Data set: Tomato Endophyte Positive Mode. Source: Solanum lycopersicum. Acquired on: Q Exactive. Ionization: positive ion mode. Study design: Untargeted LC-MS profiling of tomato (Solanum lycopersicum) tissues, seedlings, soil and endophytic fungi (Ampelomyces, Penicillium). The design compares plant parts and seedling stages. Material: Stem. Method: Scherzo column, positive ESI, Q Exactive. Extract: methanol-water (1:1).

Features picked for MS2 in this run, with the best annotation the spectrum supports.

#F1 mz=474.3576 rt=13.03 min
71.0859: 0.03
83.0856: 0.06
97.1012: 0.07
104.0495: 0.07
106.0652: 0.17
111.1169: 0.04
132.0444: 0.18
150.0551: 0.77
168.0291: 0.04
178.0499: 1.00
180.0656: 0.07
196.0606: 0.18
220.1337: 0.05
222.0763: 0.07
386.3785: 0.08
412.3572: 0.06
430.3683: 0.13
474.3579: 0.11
The ion is C29H48NO4+.
Peak formulas, by exact mass: m/z 474.3579 C29H48NO4+ (precursor); m/z 430.3683 C28H48NO2+ loss of CO2; m/z 412.3572 C28H46NO+ loss of CH2O3; m/z 386.3785 C27H48N+ loss of C2O4; m/z 222.0763 C11H12NO4+; m/z 220.1337 C13H18NO2+; m/z 196.0606 C9H10NO4+; m/z 180.0656 C9H10NO3+; m/z 178.0499 C9H8NO3+; m/z 150.0551 C8H8NO2+; m/z 132.0444 C8H6NO+; m/z 106.0652 C7H8N+; m/z 104.0495 C7H6N+; m/z 97.1012 C7H13+; m/z 83.0856 C6H11+

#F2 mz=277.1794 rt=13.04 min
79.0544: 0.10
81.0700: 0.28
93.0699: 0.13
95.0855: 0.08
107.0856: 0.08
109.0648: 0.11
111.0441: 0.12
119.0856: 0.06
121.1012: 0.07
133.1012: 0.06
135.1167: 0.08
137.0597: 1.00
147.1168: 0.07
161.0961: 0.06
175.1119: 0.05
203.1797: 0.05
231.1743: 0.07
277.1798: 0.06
The ion is C17H25O3+.
Peak formulas, by exact mass: m/z 277.1798 C17H25O3+ (precursor); m/z 231.1743 C16H23O+ loss of CH2O2; m/z 203.1797 C15H23+ loss of C2H2O3; m/z 175.1119 C12H15O+; m/z 161.0961 C11H13O+; m/z 147.1168 C11H15+; m/z 137.0597 C8H9O2+; m/z 135.1167 C10H15+; m/z 133.1012 C10H13+; m/z 121.1012 C9H13+; m/z 119.0856 C9H11+; m/z 111.0441 C6H7O2+; m/z 109.0648 C7H9O+; m/z 107.0856 C8H11+; m/z 95.0855 C7H11+; m/z 93.0699 C7H9+; m/z 81.0700 C6H9+; m/z 79.0544 C6H7+

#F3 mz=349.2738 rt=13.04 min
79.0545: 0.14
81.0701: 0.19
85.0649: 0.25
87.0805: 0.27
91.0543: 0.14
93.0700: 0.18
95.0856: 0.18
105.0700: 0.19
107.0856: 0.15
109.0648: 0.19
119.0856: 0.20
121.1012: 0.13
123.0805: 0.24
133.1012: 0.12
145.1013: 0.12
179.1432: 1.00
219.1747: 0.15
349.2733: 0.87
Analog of FA 18:4 ethyl ester; mass difference +44.0262, +C2H4O. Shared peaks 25, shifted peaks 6. Likely C22H36O3, observed as [M+H]+. The scaffold is a hypothesis.
Peak formulas, by exact mass: m/z 349.2733 C22H37O3+ (precursor); m/z 219.1747 C15H23O+; m/z 179.1432 C12H19O+; m/z 145.1013 C11H13+; m/z 133.1012 C10H13+; m/z 123.0805 C8H11O+; m/z 121.1012 C9H13+; m/z 119.0856 C9H11+; m/z 107.0856 C8H11+; m/z 105.0700 C8H9+; m/z 95.0856 C7H11+; m/z 93.0700 C7H9+; m/z 91.0543 C7H7+; m/z 85.0649 C5H9O+; m/z 81.0701 C6H9+; m/z 79.0545 C6H7+

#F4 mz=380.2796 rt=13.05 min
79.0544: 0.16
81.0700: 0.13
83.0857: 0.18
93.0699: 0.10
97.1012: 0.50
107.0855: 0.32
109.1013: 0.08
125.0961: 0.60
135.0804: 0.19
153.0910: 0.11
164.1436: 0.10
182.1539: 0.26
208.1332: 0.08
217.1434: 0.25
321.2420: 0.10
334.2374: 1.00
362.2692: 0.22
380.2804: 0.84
Likely formula C22H37NO4 ([M+H]+, ion C22H38NO4+). Likely class: Fatty Acyls.
Peak formulas, by exact mass: m/z 380.2804 C22H38NO4+ (precursor); m/z 362.2692 C22H36NO3+ loss of H2O; m/z 334.2374 C20H32NO3+ loss of C2H6O; m/z 321.2420 C20H33O3+ loss of C2H5NO; m/z 217.1434 C11H21O4+; m/z 208.1332 C12H18NO2+; m/z 182.1539 C11H20NO+; m/z 164.1436 C11H18N+; m/z 153.0910 C9H13O2+; m/z 135.0804 C9H11O+; m/z 125.0961 C8H13O+; m/z 109.1013 C8H13+; m/z 107.0855 C8H11+; m/z 97.1012 C7H13+; m/z 93.0699 C7H9+; m/z 83.0857 C6H11+; m/z 81.0700 C6H9+; m/z 79.0544 C6H7+

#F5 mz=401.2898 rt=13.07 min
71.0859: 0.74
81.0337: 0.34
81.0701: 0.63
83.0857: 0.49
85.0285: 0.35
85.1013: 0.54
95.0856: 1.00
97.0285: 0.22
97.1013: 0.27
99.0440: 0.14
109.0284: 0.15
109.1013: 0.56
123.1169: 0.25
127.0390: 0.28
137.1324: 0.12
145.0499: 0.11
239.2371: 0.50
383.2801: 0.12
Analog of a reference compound (CCCCCCCCCCCCCCCC(=O)OCC(O)c1oc(O)c(O)c1O); mass difference -13.9793, +H2 -O. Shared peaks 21, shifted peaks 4. Ion C22H41O6+, neutral C22H40O6. Treat the relationship as a lead only.
Peak formulas, by exact mass: m/z 239.2371 C16H31O+; m/z 145.0499 C6H9O4+; m/z 137.1324 C10H17+; m/z 127.0390 C6H7O3+; m/z 123.1169 C9H15+; m/z 109.1013 C8H13+; m/z 99.0440 C5H7O2+; m/z 97.1013 C7H13+; m/z 97.0285 C5H5O2+; m/z 95.0856 C7H11+; m/z 85.1013 C6H13+; m/z 85.0285 C4H5O2+; m/z 83.0857 C6H11+; m/z 81.0701 C6H9+; m/z 81.0337 C5H5O+; m/z 71.0859 C5H11+

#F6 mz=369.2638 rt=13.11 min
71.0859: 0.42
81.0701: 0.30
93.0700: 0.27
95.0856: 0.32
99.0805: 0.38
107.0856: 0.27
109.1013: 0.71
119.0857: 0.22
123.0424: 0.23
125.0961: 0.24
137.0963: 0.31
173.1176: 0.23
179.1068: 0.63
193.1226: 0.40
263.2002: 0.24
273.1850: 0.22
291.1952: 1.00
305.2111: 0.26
The ion is C21H37O5+.
Peak formulas, by exact mass: m/z 305.2111 C19H29O3+ loss of C2H8O2; m/z 291.1952 C18H27O3+ loss of C3H10O2; m/z 273.1850 C18H25O2+ loss of C3H12O3; m/z 263.2002 C17H27O2+; m/z 193.1226 C12H17O2+; m/z 179.1068 C11H15O2+; m/z 173.1176 C9H17O3+; m/z 137.0963 C9H13O+; m/z 125.0961 C8H13O+; m/z 119.0857 C9H11+; m/z 109.1013 C8H13+; m/z 107.0856 C8H11+; m/z 99.0805 C6H11O+; m/z 95.0856 C7H11+; m/z 93.0700 C7H9+; m/z 81.0701 C6H9+; m/z 71.0859 C5H11+

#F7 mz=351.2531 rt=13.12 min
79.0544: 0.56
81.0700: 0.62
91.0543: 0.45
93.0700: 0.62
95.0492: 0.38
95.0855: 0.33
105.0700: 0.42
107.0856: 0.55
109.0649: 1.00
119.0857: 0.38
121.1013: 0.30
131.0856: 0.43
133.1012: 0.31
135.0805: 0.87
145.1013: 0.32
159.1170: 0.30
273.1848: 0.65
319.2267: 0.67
Likely formula C21H34O4 ([M+H]+, ion C21H35O4+).
Peak formulas, by exact mass: m/z 319.2267 C20H31O3+ loss of CH4O; m/z 273.1848 C18H25O2+ loss of C3H10O2; m/z 159.1170 C12H15+; m/z 145.1013 C11H13+; m/z 135.0805 C9H11O+; m/z 133.1012 C10H13+; m/z 131.0856 C10H11+; m/z 121.1013 C9H13+; m/z 119.0857 C9H11+; m/z 109.0649 C7H9O+; m/z 107.0856 C8H11+; m/z 105.0700 C8H9+; m/z 95.0855 C7H11+; m/z 95.0492 C6H7O+; m/z 93.0700 C7H9+; m/z 91.0543 C7H7+; m/z 81.0700 C6H9+; m/z 79.0544 C6H7+

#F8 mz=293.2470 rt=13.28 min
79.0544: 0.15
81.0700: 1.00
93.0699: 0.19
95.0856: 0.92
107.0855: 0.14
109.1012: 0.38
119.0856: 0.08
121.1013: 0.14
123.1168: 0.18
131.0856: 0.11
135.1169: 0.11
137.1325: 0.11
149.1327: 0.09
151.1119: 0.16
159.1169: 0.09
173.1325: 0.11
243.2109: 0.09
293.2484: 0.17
Likely formula C19H32O2 ([M+H]+, ion C19H33O2+). Likely class: Fatty Acyls.
Peak formulas, by exact mass: m/z 293.2484 C19H33O2+ (precursor); m/z 243.2109 C18H27+ loss of CH6O2; m/z 159.1169 C12H15+; m/z 151.1119 C10H15O+; m/z 149.1327 C11H17+; m/z 137.1325 C10H17+; m/z 135.1169 C10H15+; m/z 131.0856 C10H11+; m/z 123.1168 C9H15+; m/z 121.1013 C9H13+; m/z 119.0856 C9H11+; m/z 109.1012 C8H13+; m/z 107.0855 C8H11+; m/z 95.0856 C7H11+; m/z 93.0699 C7H9+; m/z 81.0700 C6H9+; m/z 79.0544 C6H7+
